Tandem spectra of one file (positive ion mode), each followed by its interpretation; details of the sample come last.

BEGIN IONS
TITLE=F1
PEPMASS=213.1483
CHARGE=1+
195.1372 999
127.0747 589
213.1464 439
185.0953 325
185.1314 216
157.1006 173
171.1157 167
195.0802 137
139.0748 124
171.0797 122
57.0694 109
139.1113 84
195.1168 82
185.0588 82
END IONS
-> C12H21O3+; most likely C12H20O3 as [M+H]+. No structure assigned. Estimated probability 0.91. RT = 7.6 min.
Peak assignments: 57.0694 C4H9+ loss of C8H12O3 | 127.0747 C7H11O2+ loss of C5H10O | 139.0748 C8H11O2+ loss of C4H10O | 139.1113 C9H15O+ loss of C3H6O2 | 195.1372 C12H19O2+ loss of H2O | 213.1464 C12H21O3+ precursor

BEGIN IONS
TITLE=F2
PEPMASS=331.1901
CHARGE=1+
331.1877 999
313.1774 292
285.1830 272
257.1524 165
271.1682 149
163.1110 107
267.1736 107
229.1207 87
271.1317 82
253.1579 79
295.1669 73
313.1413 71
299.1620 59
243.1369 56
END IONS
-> Ion formula C20H27O4+; adduct and structure open. Estimated probability 1.00. RT = 7.7 min.
Peak assignments: 163.1110 C11H15O+ loss of C9H12O3 | 229.1207 C15H17O2+ loss of C5H10O2 | 243.1369 C16H19O2+ loss of C4H8O2 | 253.1579 C18H21O+ loss of C2H6O3 | 257.1524 C17H21O2+ loss of C3H6O2 | 267.1736 C19H23O+ loss of CH2O2 + H2O | 271.1317 C17H19O3+ loss of C3H8O | 271.1682 C18H23O2+ loss of C2H4O2 | 285.1830 C19H25O2+ loss of CH2O2 | 295.1669 C20H23O2+ loss of 2 H2O | 299.1620 C19H23O3+ loss of CH4O | 313.1774 C20H25O3+ loss of H2O | 331.1877 C20H27O4+ precursor

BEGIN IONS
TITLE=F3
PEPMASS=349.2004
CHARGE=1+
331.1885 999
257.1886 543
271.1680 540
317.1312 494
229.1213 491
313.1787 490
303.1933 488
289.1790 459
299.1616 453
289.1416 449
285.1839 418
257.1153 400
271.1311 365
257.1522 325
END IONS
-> C20H29O5+; most likely C20H28O5 as [M+H]+. No structure assigned. Estimated probability 0.84. RT = 7.7 min.
Peak assignments: 229.1213 C15H17O2+ loss of C5H12O3 | 257.1522 C17H21O2+ loss of C3H8O3 | 257.1886 C18H25O+ loss of C2H4O4 | 271.1311 C17H19O3+ loss of C3H10O2 | 271.1680 C18H23O2+ loss of C2H6O3 | 285.1839 C19H25O2+ loss of CH2O2 + H2O | 289.1416 C17H21O4+ loss of C3H8O | 289.1790 C18H25O3+ loss of C2H4O2 | 303.1933 C19H27O3+ loss of CH2O2 | 313.1787 C20H25O3+ loss of 2 H2O | 331.1885 C20H27O4+ loss of H2O

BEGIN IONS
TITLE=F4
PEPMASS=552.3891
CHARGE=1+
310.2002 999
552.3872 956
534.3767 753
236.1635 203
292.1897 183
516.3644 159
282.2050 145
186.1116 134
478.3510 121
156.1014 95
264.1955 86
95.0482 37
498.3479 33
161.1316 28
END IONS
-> Best ion formula, uncertain: C31H54NO7+. Estimated probability 0.84. RT = 7.7 min.
Peak assignments: 156.1014 C8H14NO2+ | 186.1116 C9H16NO3+ | 236.1635 C14H22NO2+ | 264.1955 C16H26NO2+ | 282.2050 C16H28NO3+ | 292.1897 C17H26NO3+ | 310.2002 C17H28NO4+ | 478.3510 C28H48NO5+ loss of C3H6O2 | 516.3644 C31H50NO5+ loss of 2 H2O | 534.3767 C31H52NO6+ loss of H2O | 552.3872 C31H54NO7+ precursor

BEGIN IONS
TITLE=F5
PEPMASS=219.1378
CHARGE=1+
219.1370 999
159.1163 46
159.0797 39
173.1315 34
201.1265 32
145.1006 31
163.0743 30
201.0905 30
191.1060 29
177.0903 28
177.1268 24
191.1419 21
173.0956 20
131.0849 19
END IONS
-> Ion formula C14H19O2+; adduct and structure open. Estimated probability 1.00. RT = 7.8 min.
Peak assignments: 131.0849 C10H11+ loss of C4H8O2 | 145.1006 C11H13+ loss of C3H6O2 | 159.0797 C11H11O+ loss of C3H8O | 159.1163 C12H15+ loss of C2H4O2 | 163.0743 C10H11O2+ loss of C4H8 | 173.0956 C12H13O+ loss of C2H6O | 173.1315 C13H17+ loss of CH2O2 | 177.0903 C11H13O2+ loss of C3H6 | 177.1268 C12H17O+ loss of C2H2O | 191.1060 C12H15O2+ loss of C2H4 | 191.1419 C13H19O+ loss of CO | 201.1265 C14H17O+ loss of H2O | 219.1370 C14H19O2+ precursor

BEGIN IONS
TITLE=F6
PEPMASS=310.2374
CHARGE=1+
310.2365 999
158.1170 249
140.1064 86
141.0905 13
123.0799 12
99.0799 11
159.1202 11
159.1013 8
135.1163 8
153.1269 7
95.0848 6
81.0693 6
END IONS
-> Ion formula C18H32NO3+; adduct and structure open. Estimated probability 0.99. RT = 7.8 min.
Peak assignments: 99.0799 C6H11O+ | 123.0799 C8H11O+ loss of C10H21NO2 | 140.1064 C8H14NO+ loss of C10H18O2 | 141.0905 C8H13O2+ loss of C10H19NO | 158.1170 C8H16NO2+ loss of C10H16O | 310.2365 C18H32NO3+ precursor

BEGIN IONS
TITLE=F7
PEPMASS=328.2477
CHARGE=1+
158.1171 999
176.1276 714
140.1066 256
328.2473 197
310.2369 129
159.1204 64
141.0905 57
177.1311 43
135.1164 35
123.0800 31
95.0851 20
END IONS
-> C18H33NO4, [M+H]+, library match (level 2). SMILES CC(C)CC1NC(=O)CCCCCCCC(C)OC(=O)CC1O. RT = 7.9 min.
Peak assignments: 123.0800 C8H11O+ | 135.1164 C10H15+ loss of C8H19NO4 | 140.1066 C8H14NO+ loss of C10H20O3 | 158.1171 C8H16NO2+ loss of C10H18O2 | 176.1276 C8H18NO3+ loss of C10H16O | 310.2369 C18H32NO3+ loss of H2O | 328.2473 C18H34NO4+ precursor

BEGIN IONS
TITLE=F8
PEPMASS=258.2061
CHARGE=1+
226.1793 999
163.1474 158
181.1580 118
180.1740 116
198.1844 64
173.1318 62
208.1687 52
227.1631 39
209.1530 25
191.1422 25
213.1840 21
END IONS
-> C14H28NO3+; most likely C14H27NO3 as [M+H]+. No structure assigned. Likely class: Fatty Acyls. Estimated probability 0.97. RT = 7.9 min.
Chance of each structure for C14H27NO3 [M+H]+: COC(=O)CCCCCCCCCCCC(N)=O (in silico) (9%) | 14-amino-14-oxotetradecanoic acid, NC(=O)CCCCCCCCCCCCC(=O)O (in silico) (3%) | not listed (88%)
Peak assignments: 163.1474 C12H19+ loss of C2H9NO3 | 173.1318 C13H17+ loss of CH11NO3 | 180.1740 C12H22N+ loss of C2H6O3 | 181.1580 C12H21O+ loss of C2H7NO2 | 198.1844 C12H24NO+ loss of C2H4O2 | 208.1687 C13H22NO+ loss of CH6O2 | 226.1793 C13H24NO2+ loss of CH4O

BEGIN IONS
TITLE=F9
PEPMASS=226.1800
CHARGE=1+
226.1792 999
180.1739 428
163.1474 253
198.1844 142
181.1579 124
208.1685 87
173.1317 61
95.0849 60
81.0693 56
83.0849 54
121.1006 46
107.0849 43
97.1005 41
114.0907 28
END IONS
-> Ion formula C13H24NO2+; adduct and structure open. Estimated probability 1.00. RT = 8.0 min.
Peak assignments: 81.0693 C6H9+ loss of C7H15NO2 | 83.0849 C6H11+ loss of C7H13NO2 | 95.0849 C7H11+ loss of C6H13NO2 | 97.1005 C7H13+ loss of C6H11NO2 | 107.0849 C8H11+ loss of C5H13NO2 | 114.0907 C6H12NO+ loss of C7H12O | 121.1006 C9H13+ loss of C4H11NO2 | 163.1474 C12H19+ loss of CH5NO2 | 173.1317 C13H17+ loss of 2 H2O + NH3 | 180.1739 C12H22N+ loss of CH2O2 | 181.1579 C12H21O+ loss of CH3NO | 198.1844 C12H24NO+ loss of CO | 208.1685 C13H22NO+ loss of H2O | 226.1792 C13H24NO2+ precursor

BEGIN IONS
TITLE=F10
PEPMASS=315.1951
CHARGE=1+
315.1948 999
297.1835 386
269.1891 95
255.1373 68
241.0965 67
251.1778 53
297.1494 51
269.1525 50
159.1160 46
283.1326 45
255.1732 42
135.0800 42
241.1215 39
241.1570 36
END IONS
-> Ion formula C20H27O3+; adduct and structure open. Estimated probability 1.00. RT = 8.0 min.
Peak assignments: 135.0800 C9H11O+ loss of C11H16O2 | 159.1160 C12H15+ loss of C8H12O3 | 241.1215 C16H17O2+ loss of C4H10O | 241.1570 C17H21O+ loss of C3H6O2 | 251.1778 C19H23+ loss of CH2O2 + H2O | 255.1373 C17H19O2+ loss of C3H8O | 255.1732 C18H23O+ loss of C2H4O2 | 269.1525 C18H21O2+ loss of C2H6O | 269.1891 C19H25O+ loss of CH2O2 | 297.1835 C20H25O2+ loss of H2O | 315.1948 C20H27O3+ precursor

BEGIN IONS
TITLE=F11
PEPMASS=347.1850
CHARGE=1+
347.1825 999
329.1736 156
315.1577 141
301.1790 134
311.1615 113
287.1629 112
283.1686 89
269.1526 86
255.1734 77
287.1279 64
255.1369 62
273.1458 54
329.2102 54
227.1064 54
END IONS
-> Ion formula C20H27O5+; adduct and structure open. Estimated probability 0.99. RT = 8.0 min.
Peak assignments: 227.1064 C15H15O2+ loss of C5H12O3 | 255.1369 C17H19O2+ loss of C3H8O3 | 255.1734 C18H23O+ loss of C2H4O4 | 269.1526 C18H21O2+ loss of C2H6O3 | 283.1686 C19H23O2+ loss of CH2O2 + H2O | 287.1629 C18H23O3+ loss of C2H4O2 | 301.1790 C19H25O3+ loss of CH2O2 | 315.1577 C19H23O4+ loss of CH4O | 329.1736 C20H25O4+ loss of H2O | 347.1825 C20H27O5+ precursor

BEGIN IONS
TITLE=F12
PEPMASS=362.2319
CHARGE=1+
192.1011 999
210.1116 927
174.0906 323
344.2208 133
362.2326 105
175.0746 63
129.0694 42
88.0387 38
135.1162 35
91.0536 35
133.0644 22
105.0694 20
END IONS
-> C21H32NO4+; most likely C21H31NO4 as [M+H]+. No structure assigned. Estimated probability 0.72. RT = 8.1 min.
Peak assignments: 129.0694 C10H9+ | 174.0906 C11H12NO+ loss of C10H20O3 | 175.0746 C11H11O2+ loss of C10H21NO2 | 192.1011 C11H14NO2+ loss of C10H18O2 | 210.1116 C11H16NO3+ loss of C10H16O | 344.2208 C21H30NO3+ loss of H2O | 362.2326 C21H32NO4+ precursor

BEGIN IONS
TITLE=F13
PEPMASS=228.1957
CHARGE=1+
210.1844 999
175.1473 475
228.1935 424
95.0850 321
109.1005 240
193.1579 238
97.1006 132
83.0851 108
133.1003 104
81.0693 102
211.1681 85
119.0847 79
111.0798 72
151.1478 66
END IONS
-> Ion formula C13H26NO2+; adduct and structure open. Estimated probability 1.00. RT = 8.2 min.
Peak assignments: 81.0693 C6H9+ loss of C7H17NO2 | 83.0851 C6H11+ loss of C7H15NO2 | 95.0850 C7H11+ loss of C6H15NO2 | 97.1006 C7H13+ loss of C6H13NO2 | 109.1005 C8H13+ loss of C5H13NO2 | 111.0798 C7H11O+ loss of C6H15NO | 119.0847 C9H11+ loss of C4H15NO2 | 133.1003 C10H13+ loss of C3H13NO2 | 151.1478 C11H19+ loss of C2H7NO2 | 175.1473 C13H19+ loss of 2 H2O + NH3 | 193.1579 C13H21O+ loss of H2O + NH3 | 210.1844 C13H24NO+ loss of H2O | 211.1681 C13H23O2+ loss of NH3 | 228.1935 C13H26NO2+ precursor

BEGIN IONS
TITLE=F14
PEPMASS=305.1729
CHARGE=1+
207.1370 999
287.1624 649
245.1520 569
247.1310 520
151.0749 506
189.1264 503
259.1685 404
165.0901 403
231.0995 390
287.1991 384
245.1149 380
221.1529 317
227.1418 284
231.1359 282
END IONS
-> Ion formula C18H25O4+; adduct and structure open. Estimated probability 1.00. RT = 8.3 min.
Peak assignments: 151.0749 C9H11O2+ loss of C9H14O2 | 165.0901 C10H13O2+ loss of C8H12O2 | 189.1264 C13H17O+ loss of C5H8O3 | 207.1370 C13H19O2+ loss of C5H6O2 | 221.1529 C14H21O2+ loss of C4H4O2 | 227.1418 C16H19O+ loss of C2H6O3 | 231.0995 C14H15O3+ loss of C4H10O | 231.1359 C15H19O2+ loss of C3H6O2 | 245.1520 C16H21O2+ loss of C2H4O2 | 247.1310 C15H19O3+ loss of C3H6O | 259.1685 C17H23O2+ loss of CH2O2 | 287.1624 C18H23O3+ loss of H2O

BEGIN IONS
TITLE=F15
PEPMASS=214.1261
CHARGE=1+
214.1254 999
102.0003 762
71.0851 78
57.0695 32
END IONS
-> Best structure, with high confidence: Octhilinone, CCCCCCCCn1sccc1=O (C11H19NOS, [M+H]+). Estimated probability 0.97. RT = 8.3 min.
Chance of each structure for C11H19NOS [M+H]+: Octhilinone, CCCCCCCCn1sccc1=O (97%) | not listed (3%)
Peak assignments: 57.0695 C4H9+ loss of C7H11NOS | 71.0851 C5H11+ loss of C6H9NOS | 102.0003 C3H4NOS+ loss of C8H16 | 214.1254 C11H20NOS+ precursor

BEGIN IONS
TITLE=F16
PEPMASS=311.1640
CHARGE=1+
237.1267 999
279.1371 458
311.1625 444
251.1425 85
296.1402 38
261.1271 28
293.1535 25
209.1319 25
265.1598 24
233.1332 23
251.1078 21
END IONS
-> Ion formula C20H23O3+; adduct and structure open. Estimated probability 1.00. RT = 8.5 min.
Peak assignments: 237.1267 C17H17O+ loss of C3H6O2 | 251.1425 C18H19O+ loss of C2H4O2 | 279.1371 C19H19O2+ loss of CH4O | 311.1625 C20H23O3+ precursor

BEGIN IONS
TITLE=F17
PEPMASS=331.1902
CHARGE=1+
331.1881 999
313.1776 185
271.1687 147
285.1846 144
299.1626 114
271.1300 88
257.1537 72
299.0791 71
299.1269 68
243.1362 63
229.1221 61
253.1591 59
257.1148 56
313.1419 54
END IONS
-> Ion formula C20H27O4+; adduct and structure open. Estimated probability 0.99. RT = 8.5 min.
Peak assignments: 229.1221 C15H17O2+ loss of C5H10O2 | 243.1362 C16H19O2+ loss of C4H8O2 | 271.1687 C18H23O2+ loss of C2H4O2 | 299.1626 C19H23O3+ loss of CH4O | 313.1776 C20H25O3+ loss of H2O | 331.1881 C20H27O4+ precursor

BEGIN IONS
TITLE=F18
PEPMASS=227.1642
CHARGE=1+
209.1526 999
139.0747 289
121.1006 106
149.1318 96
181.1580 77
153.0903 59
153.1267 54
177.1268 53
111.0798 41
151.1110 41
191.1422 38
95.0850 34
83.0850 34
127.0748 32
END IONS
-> Ion formula C13H23O3+; adduct and structure open. Estimated probability 1.00. RT = 8.6 min.
Peak assignments: 111.0798 C7H11O+ loss of C6H12O2 | 121.1006 C9H13+ loss of C4H10O3 | 139.0747 C8H11O2+ loss of C5H12O | 149.1318 C11H17+ loss of C2H6O3 | 151.1110 C10H15O+ loss of C3H8O2 | 153.0903 C9H13O2+ loss of C4H10O | 153.1267 C10H17O+ loss of C3H6O2 | 177.1268 C12H17O+ loss of CH6O2 | 181.1580 C12H21O+ loss of CH2O2 | 209.1526 C13H21O2+ loss of H2O

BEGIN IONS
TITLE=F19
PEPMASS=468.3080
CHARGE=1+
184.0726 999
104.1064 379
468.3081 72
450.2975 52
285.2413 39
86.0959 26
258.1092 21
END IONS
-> Fragments are those of a lysophosphatidylcholine. Mass fits LPC 14:0, C22H46NO7P, as [M+H]+. RT = 8.7 min.
Peak assignments: 104.1064 C5H14NO+ | 184.0726 C5H15NO4P+ | 468.3081 C22H47NO7P+ precursor

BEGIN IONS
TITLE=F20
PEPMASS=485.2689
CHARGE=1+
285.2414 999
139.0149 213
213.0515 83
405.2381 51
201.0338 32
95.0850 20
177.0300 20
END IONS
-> Unknown. RT = 8.7 min

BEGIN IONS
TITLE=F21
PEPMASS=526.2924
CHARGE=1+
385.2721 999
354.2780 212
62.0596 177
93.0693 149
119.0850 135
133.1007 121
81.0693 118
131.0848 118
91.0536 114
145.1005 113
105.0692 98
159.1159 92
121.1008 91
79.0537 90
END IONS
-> lysophosphatidylethanolamine; LPE 22:6; C27H44NO7P; [M+H]+. RT = 9.0 min.
Peak assignments: 62.0596 C2H8NO+ | 79.0537 C6H7+ | 81.0693 C6H9+ | 91.0536 C7H7+ | 93.0693 C7H9+ | 105.0692 C8H9+ | 119.0850 C9H11+ | 121.1008 C9H13+ | 131.0848 C10H11+ | 133.1007 C10H13+ | 145.1005 C11H13+ | 159.1159 C12H15+ | 354.2780 C24H36NO+ loss of C3H9O6P | 385.2721 C25H37O3+ loss of C2H8NO4P

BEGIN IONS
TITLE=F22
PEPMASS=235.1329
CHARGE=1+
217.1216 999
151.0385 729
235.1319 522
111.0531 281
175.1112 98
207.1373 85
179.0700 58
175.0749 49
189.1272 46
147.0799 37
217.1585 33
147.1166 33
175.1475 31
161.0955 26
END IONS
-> Ion formula C14H19O3+; adduct and structure open. Estimated probability 1.00. RT = 9.2 min.
Peak assignments: 151.0385 C8H7O3+ loss of C6H12 | 175.0749 C11H11O2+ loss of C3H8O | 175.1112 C12H15O+ loss of C2H4O2 | 179.0700 C10H11O3+ loss of C4H8 | 189.1272 C13H17O+ loss of CH2O2 | 207.1373 C13H19O2+ loss of CO | 217.1216 C14H17O2+ loss of H2O | 235.1319 C14H19O3+ precursor

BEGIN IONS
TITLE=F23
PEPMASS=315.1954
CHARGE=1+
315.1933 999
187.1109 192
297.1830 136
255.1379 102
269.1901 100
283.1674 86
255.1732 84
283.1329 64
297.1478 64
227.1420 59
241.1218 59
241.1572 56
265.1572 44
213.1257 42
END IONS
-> Ion formula C20H27O3+; adduct and structure open. Estimated probability 0.99. RT = 9.2 min.
Peak assignments: 187.1109 C13H15O+ loss of C7H12O2 | 213.1257 C15H17O+ loss of C5H10O2 | 227.1420 C16H19O+ loss of C4H8O2 | 241.1218 C16H17O2+ loss of C4H10O | 241.1572 C17H21O+ loss of C3H6O2 | 255.1732 C18H23O+ loss of C2H4O2 | 265.1572 C19H21O+ loss of CH6O2 | 283.1674 C19H23O2+ loss of CH4O | 297.1830 C20H25O2+ loss of H2O | 315.1933 C20H27O3+ precursor

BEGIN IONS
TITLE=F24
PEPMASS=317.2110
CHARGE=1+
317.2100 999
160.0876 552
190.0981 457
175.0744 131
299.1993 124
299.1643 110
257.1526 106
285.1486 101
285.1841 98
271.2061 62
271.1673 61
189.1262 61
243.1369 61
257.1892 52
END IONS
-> Ion formula C20H29O3+; adduct and structure open. Estimated probability 1.00. RT = 9.2 min.
Peak assignments: 160.0876 C11H12O+• | 175.0744 C11H11O2+ loss of C9H18O | 189.1262 C13H17O+ loss of C7H12O2 | 190.0981 C12H14O2+• | 243.1369 C16H19O2+ loss of C4H10O | 257.1526 C17H21O2+ loss of C3H8O | 257.1892 C18H25O+ loss of C2H4O2 | 271.1673 C18H23O2+ loss of C2H6O | 285.1841 C19H25O2+ loss of CH4O | 299.1993 C20H27O2+ loss of H2O | 317.2100 C20H29O3+ precursor

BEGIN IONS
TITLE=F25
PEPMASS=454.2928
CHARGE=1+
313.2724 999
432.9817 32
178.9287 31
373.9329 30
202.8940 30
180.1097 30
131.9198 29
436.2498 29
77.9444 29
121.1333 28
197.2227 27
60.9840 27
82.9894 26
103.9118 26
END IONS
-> [M+H]+ of LPE 16:0, C21H44NO7P (rule-based lipid annotation). RT = 9.2 min.
Peak assignments: 313.2724 C19H37O3+ loss of C2H8NO4P

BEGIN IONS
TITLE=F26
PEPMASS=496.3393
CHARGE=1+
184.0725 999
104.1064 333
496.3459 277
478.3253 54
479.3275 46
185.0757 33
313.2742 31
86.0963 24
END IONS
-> Fragments are those of a lysophosphatidylcholine. Mass fits LPC 16:0, C24H50NO7P, as [M+H]+. RT = 9.3 min.
Peak assignments: 104.1064 C5H14NO+ | 184.0725 C5H15NO4P+

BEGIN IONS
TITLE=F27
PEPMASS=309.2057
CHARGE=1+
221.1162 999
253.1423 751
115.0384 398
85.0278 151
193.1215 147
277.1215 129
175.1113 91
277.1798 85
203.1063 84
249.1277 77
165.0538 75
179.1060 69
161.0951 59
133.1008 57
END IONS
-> Ion formula C18H29O4+; adduct and structure open. Estimated probability 0.99. RT = 9.4 min.
Peak assignments: 85.0278 C4H5O2+ | 115.0384 C5H7O3+ loss of C13H22O | 133.1008 C10H13+ loss of C8H16O4 | 161.0951 C11H13O+ loss of C7H16O3 | 165.0538 C9H9O3+ loss of C9H20O | 175.1113 C12H15O+ loss of C6H14O3 | 179.1060 C11H15O2+ loss of C7H14O2 | 193.1215 C12H17O2+ loss of C6H12O2 | 221.1162 C13H17O3+ loss of C5H12O | 253.1423 C14H21O4+ loss of C4H8

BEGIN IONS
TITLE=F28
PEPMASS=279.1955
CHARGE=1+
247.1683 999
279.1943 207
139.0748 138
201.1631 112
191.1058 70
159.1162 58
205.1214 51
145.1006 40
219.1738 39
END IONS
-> Ion formula C17H27O3+; adduct and structure open. Estimated probability 1.00. RT = 9.4 min.
Peak assignments: 139.0748 C8H11O2+ loss of C9H16O | 159.1162 C12H15+ loss of C5H12O3 | 191.1058 C12H15O2+ loss of C5H12O | 201.1631 C15H21+ loss of C2H6O3 | 205.1214 C13H17O2+ loss of C4H10O | 247.1683 C16H23O2+ loss of CH4O | 279.1943 C17H27O3+ precursor

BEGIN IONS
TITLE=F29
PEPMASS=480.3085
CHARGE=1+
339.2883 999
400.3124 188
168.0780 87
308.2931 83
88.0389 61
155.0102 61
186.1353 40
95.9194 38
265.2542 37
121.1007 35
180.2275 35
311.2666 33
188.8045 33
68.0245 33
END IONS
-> Lipid: LPE 18:1 (C23H46NO7P, [M+H]+). RT = 9.4 min.
Peak assignments: 88.0389 C3H6NO2+ | 155.0102 C3H8O5P+ | 168.0780 C5H15NO3P+ | 308.2931 C20H38NO+ loss of C3H9O6P | 339.2883 C21H39O3+ loss of C2H8NO4P

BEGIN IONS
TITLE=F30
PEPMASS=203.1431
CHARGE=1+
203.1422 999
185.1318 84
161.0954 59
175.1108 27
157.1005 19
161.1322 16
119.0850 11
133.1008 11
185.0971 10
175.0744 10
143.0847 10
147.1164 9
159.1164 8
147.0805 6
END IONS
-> Ion formula C14H19O+; adduct and structure open. Estimated probability 1.00. RT = 9.4 min.
Peak assignments: 119.0850 C9H11+ loss of C5H8O | 133.1008 C10H13+ loss of C4H6O | 143.0847 C11H11+ loss of C3H8O | 147.0805 C10H11O+ loss of C4H8 | 147.1164 C11H15+ loss of C3H4O | 157.1005 C12H13+ loss of C2H6O | 159.1164 C12H15+ loss of C2H4O | 161.0954 C11H13O+ loss of C3H6 | 161.1322 C12H17+ loss of C2H2O | 175.1108 C12H15O+ loss of C2H4 | 185.1318 C14H17+ loss of H2O | 203.1422 C14H19O+ precursor

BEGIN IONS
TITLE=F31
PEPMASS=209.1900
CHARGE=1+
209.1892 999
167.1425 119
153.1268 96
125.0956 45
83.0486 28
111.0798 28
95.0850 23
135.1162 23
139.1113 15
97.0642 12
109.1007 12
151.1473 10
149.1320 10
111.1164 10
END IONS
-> Ion formula C14H25O+; adduct and structure open. Likely class: Organooxygen compounds. Estimated probability 1.00. RT = 9.5 min.
Peak assignments: 83.0486 C5H7O+ loss of C9H18 | 95.0850 C7H11+ loss of C7H14O | 97.0642 C6H9O+ loss of C8H16 | 109.1007 C8H13+ loss of C6H12O | 111.0798 C7H11O+ loss of C7H14 | 111.1164 C8H15+ loss of C6H10O | 125.0956 C8H13O+ loss of C6H12 | 135.1162 C10H15+ loss of C4H10O | 139.1113 C9H15O+ loss of C5H10 | 149.1320 C11H17+ loss of C3H8O | 151.1473 C11H19+ loss of C3H6O | 153.1268 C10H17O+ loss of C4H8 | 167.1425 C11H19O+ loss of C3H6 | 209.1892 C14H25O+ precursor

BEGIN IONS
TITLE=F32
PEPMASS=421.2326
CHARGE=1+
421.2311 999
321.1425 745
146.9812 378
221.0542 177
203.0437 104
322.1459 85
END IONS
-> C18H39NaO7P+; most likely C18H39O7P as [M+Na]+. No structure assigned. Estimated probability 1.00. RT = 9.6 min.
Chance of each structure for C18H39O7P [M+Na]+: Tri(butoxyethyl)phosphate, CCCCOCCOP(=O)(OCCOCCCC)OCCOCCCC (17%) | not listed (83%)
Peak assignments: 146.9812 C2H5NaO4P+ | 203.0437 C6H13NaO4P+ | 221.0542 C6H15NaO5P+ | 321.1425 C12H27NaO6P+ loss of C6H12O | 421.2311 C18H39NaO7P+ precursor

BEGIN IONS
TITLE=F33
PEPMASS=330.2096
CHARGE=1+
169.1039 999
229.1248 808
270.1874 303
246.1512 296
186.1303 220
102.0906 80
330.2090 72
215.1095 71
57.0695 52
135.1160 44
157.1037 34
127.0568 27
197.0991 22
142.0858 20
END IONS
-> C17H32NO3S+; most likely C17H31NO3S as [M+H]+. No structure assigned. Likely class: Carboxylic acids and derivatives. Estimated probability 0.92. RT = 9.6 min.
Peak assignments: 57.0695 C4H9+ | 102.0906 C5H12NO+ | 135.1160 C10H15+ loss of C7H17NO3S | 169.1039 C10H17S+ loss of C7H15NO3 | 186.1303 C10H20NS+ loss of C7H12O3 | 215.1095 C11H19O2S+ loss of C6H13NO | 229.1248 C12H21O2S+ loss of C5H11NO | 246.1512 C12H24NO2S+ loss of C5H8O | 270.1874 C15H28NOS+ loss of C2H4O2 | 330.2090 C17H32NO3S+ precursor

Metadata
Source given for the study: environmental samples
MS platform: LTQ Orbitrap Elite
Study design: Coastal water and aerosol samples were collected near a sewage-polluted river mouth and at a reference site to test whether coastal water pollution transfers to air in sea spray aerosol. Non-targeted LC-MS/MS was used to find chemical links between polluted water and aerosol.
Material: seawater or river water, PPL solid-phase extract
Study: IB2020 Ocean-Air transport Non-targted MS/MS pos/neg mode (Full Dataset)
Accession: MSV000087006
